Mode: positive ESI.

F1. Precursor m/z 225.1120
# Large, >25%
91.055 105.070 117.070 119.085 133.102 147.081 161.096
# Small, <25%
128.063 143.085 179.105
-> C12H17O4+; most likely C12H16O4 as [M+H]+. No structure assigned. Confidence 0.92. It comes off at 210 s.

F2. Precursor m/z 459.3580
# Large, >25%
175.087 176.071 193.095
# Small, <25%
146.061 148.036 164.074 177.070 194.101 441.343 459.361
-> Composition C28H47N2O3+; not identified further. Confidence 0.92. It comes off at 529 s.
Possible structures for C28H46N2O3 [M+H]+ (probability): CCCCCCCCCCCCCCCCCC(=O)NC(O)Cc1c[nH]c2ccc(O)cc12 0.14; other 0.86

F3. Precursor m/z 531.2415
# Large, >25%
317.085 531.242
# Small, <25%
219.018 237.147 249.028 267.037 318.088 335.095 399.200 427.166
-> Fragment formulas: 399.200 C18H32NaO8+, 335.095 C11H20NaO10+, 317.085 C11H18NaO9+, 237.147 C12H22NaO3+. C23H40NaO12+; most likely C23H40O12 as [M+Na]+. No structure assigned. Confidence 0.95. It comes off at 275 s.

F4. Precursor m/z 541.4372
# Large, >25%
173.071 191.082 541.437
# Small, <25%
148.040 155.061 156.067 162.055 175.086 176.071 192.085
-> Unassigned. It comes off at 651 s.

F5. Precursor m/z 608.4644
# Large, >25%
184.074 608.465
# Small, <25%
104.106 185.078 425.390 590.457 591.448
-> LPC 24:0, C32H66NO7P, [M+H]+; lysophosphatidylcholine by its class-specific fragments. It comes off at 595 s.

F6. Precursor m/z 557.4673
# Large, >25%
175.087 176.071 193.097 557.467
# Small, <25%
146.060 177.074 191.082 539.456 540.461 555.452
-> C35H61N2O3+; most likely C35H60N2O3 as [M+H]+. No structure assigned. Likely class: Indoles and derivatives. Confidence 0.99. It comes off at 647 s.
Possible structures for C35H60N2O3 [M+H]+ (probability): n-pentacosanoyl-4,5-dihydroxytryptamine, CCCCCCCCCCCCCCCCCCCCCCCCC(=O)NCCc1c[nH]c2ccc(O)c(O)c12 0.21; CCCCCCCCCCCCCCCCCCCCCCCCC(=O)NCCc1c[nH]c2cc(O)c(O)cc12 (in silico) 0.04; N-[2-(4,5-dihydroxy-1H-indol-2-yl)ethyl]pentacosanamide, CCCCCCCCCCCCCCCCCCCCCCCCC(=O)NCCc1cc2c(O)c(O)ccc2[nH]1 0.03; other 0.72

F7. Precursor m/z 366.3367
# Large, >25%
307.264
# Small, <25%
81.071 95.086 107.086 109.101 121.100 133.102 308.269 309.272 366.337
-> C23H44NO2+; most likely C23H44NO2 as [M]+. No structure assigned. Confidence 0.90. It comes off at 449 s.

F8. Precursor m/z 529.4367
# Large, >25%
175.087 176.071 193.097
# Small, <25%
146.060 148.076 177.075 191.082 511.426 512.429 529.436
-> C33H57N2O3+; most likely C33H56N2O3 as [M+H]+. No structure assigned. Likely class: Indoles and derivatives. Confidence 0.91. It comes off at 614 s.

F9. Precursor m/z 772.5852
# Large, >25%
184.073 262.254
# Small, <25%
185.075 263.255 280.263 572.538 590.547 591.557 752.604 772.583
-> Composition C43H83NO8P+; not identified further. Likely class: Glycerophospholipids. Confidence 1.00. It comes off at 666 s.

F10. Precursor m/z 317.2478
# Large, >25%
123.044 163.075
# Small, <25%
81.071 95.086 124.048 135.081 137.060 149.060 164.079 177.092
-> Composition C21H33O2+; not identified further. Confidence 1.00. It comes off at 492 s.

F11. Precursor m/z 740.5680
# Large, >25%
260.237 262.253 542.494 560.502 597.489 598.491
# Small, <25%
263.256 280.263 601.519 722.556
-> Assigned ions: 597.489 C39H65O4+, 262.253 C18H32N+, 260.237 C18H30N+. C42H78NO9+; most likely C42H77NO9 as [M+H]+. No structure assigned. Likely class: Sphingolipids. Confidence 0.98. It comes off at 609 s.

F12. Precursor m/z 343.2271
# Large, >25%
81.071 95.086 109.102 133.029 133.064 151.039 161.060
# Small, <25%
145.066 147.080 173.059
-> Peaks explained: 161.060 C10H9O2+, 151.039 C8H7O3+, 133.064 C9H9O+, 109.102 C8H13+, 95.086 C7H11+, 81.071 C6H9+. 2-Hydroxy-6-[(8Z,11Z)-8,11,14-pentadecatrien-1-yl]benzoic acid, C22H30O3, [M+H]+, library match (level 2). SMILES C=CCC=CCC=CCCCCCCCc1cccc(O)c1C(=O)O Chain isomers are possible. (Benzenoids > Benzene and substituted derivatives). It comes off at 515 s.

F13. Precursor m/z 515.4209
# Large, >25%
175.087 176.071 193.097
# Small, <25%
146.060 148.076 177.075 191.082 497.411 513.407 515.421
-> C32H55N2O3+; most likely C32H54N2O3 as [M+H]+. No structure assigned. Likely class: Indoles and derivatives. Confidence 0.99. It comes off at 598 s.
Possible structures for C32H54N2O3 [M+H]+ (probability): CCCCCCCCCCCCCCCCCCCCCC(=O)NCCc1c[nH]c2ccc(O)c(O)c12 (in silico) 0.09; CCCCCCCCCCCCCCCCCCCCCC(=O)NCCc1c[nH]c2cc(O)c(O)cc12 (in silico) 0.04; CCCCCCCCCCCCCCCCCCCCCC(=O)NCCC1C(=O)Nc2ccc(O)cc21 (in silico) 0.03; CCCCCCCCCCCCCCCCCCCCCC(=O)NCCc1c[nH]c2c(O)cc(O)cc12 (in silico) 0.03; other 0.81

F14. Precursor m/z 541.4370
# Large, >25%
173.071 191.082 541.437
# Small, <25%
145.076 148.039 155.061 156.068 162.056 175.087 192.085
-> Main product ions: 191.082 C10H11N2O2+, 173.071 C10H9N2O+, 155.061 C10H7N2+. Formula C34H56N2O3 ([M+H]+), rings plus double bonds: 8. No structure assigned. It comes off at 652 s.

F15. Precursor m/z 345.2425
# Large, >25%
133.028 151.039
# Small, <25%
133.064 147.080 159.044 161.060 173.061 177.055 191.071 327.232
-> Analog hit: 2-Hydroxy-6-[(8Z,11Z)-8,11,14-pentadecatrien-1-yl]benzoic acid | C=CCC=CCC=CCCCCCCCc1cccc(O)c1C(=O)O | [M+H]+ | delta +2.0157 | +H2. So [M+H]+ of C22H32O3. The scaffold is a hypothesis. It comes off at 535 s.

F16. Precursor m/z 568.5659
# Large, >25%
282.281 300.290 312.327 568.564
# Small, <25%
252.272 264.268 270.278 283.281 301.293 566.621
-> Composition C36H74NO3+; not identified further. Confidence 0.92. It comes off at 659 s.

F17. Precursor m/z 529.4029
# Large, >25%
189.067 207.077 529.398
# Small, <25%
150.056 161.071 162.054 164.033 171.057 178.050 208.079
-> Unknown. It comes off at 592 s.

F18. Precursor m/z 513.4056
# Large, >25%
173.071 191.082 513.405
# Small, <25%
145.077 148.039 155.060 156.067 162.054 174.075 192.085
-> Fragment formulas: 191.082 C10H11N2O2+, 173.071 C10H9N2O+, 155.060 C10H7N2+. Formula C32H52N2O3 ([M+H]+), rings plus double bonds: 8. No structure assigned. It comes off at 618 s.

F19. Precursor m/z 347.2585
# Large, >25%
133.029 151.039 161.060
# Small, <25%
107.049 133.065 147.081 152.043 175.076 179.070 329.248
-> Tentative: Ginkgolic acid (C22H34O3, [M+H]+), c1ccc(CCCCCCCC=CCCCCCC)c(C(=O)O)c1O, or a close isomer. Chain isomers are possible. Class: Benzene and substituted derivatives. It comes off at 557 s.

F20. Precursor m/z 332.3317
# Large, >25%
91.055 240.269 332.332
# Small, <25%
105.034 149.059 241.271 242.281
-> Peaks explained: 240.269 C16H34N+, 91.055 C7H7+. Composition C23H42N+; not identified further. Likely class: Benzene and substituted derivatives. Confidence 1.00. It comes off at 458 s.

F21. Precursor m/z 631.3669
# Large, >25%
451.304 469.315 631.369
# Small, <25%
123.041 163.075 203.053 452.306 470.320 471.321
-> C30H56NaO12+; most likely C30H56O12 as [M+Na]+. No structure assigned. Confidence 0.96. It comes off at 473 s.
Possible structures for C30H56O12 [M+Na]+ (probability): CCCCCCCCCCCCCCCCCC(=O)OCC1(OC2OC(CO)C(O)C(O)C2O)OC(CO)C(O)C1O 0.07; CCCCCCCCCCCCCCCCCC(=O)OCC1OC(OC2(CO)OC(CO)C(O)C2O)C(O)C(O)C1O 0.05; CCCCCCCCCCCCCCCCCC(=O)OCC1OC(OC2OC(CO)C(O)C(O)C2O)C(O)C(O)C1O 0.05; CCCCCCCCCCCCCCCCCC(=O)OC1C(O)C(CO)OC1(CO)OC1OC(CO)C(O)C(O)C1O 0.04; other 0.79

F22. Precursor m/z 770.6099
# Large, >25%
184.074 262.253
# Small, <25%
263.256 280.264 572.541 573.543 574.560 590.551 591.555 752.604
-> Main product ions: 262.253 C18H32N+, 184.074 C5H15NO4P+. Lipid: PC O-36:3 (C44H84NO7P, [M+H]+). Only the total of carbons and double bonds is known. It comes off at 673 s.

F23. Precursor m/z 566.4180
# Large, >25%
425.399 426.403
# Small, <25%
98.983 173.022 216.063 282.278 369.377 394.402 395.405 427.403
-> Peaks explained: 425.399 C27H53O3+, 216.063 C5H15NO6P+. Lipid: LPE 24:0 (C29H60NO7P, [M+H]+). It comes off at 576 s.

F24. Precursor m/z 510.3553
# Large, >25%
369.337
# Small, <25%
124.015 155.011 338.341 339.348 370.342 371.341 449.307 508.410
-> lysophosphatidylethanolamine; LPE 20:0; C25H52NO7P; [M+H]+. It comes off at 495 s.

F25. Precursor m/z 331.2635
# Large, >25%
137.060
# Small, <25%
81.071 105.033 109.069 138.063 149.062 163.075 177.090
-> Composition C22H35O2+; not identified further. Confidence 0.99. It comes off at 499 s.

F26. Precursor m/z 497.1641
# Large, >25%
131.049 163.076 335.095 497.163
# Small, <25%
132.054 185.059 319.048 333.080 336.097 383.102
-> C21H30NaO12+; most likely C21H30O12 as [M+Na]+. No structure assigned. Likely class: Fatty Acyls. Confidence 0.95. It comes off at 200 s.
Possible structures for C21H30O12 [M+Na]+ (probability): COc1cc(C=CCOC2OC(COC3OCC(O)(CO)C3O)C(O)C(O)C2O)ccc1O 0.14; other 0.86

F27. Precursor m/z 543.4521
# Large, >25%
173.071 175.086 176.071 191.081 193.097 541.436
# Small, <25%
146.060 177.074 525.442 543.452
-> C34H59N2O3+; most likely C34H58N2O3 as [M+H]+. No structure assigned. Likely class: Indoles and derivatives. Confidence 0.93. It comes off at 637 s.
Possible structures for C34H58N2O3 [M+H]+ (probability): n-lignoceroyl-4,5-dihydroxytryptamine, CCCCCCCCCCCCCCCCCCCCCCCC(=O)NCCc1c[nH]c2ccc(O)c(O)c12 0.27; CCCCCCCCCCCCCCCCCCCCCCCC(=O)NCCc1c[nH]c2cc(O)c(O)cc12 (in silico) 0.06; CCCCCCCCCCCCCCCCCCCCCCCC(=O)NCCc1c[nH]c2c(O)cc(O)cc12 (in silico) 0.04; N-[2-(4,5-dihydroxy-1H-indol-2-yl)ethyl]tetracosanamide, CCCCCCCCCCCCCCCCCCCCCCCC(=O)NCCc1cc2c(O)c(O)ccc2[nH]1 0.04; other 0.59

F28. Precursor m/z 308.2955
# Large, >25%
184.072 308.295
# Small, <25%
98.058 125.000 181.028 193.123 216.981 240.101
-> No confident match or formula. It comes off at 415 s.

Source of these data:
Source given for the study: food metagenome
Instrument: maXis
Extract: ethanol
Material: food and beverage
Method: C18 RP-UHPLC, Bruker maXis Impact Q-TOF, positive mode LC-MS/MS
Dataset: Global Foodomics dataset 3500
Tags: food
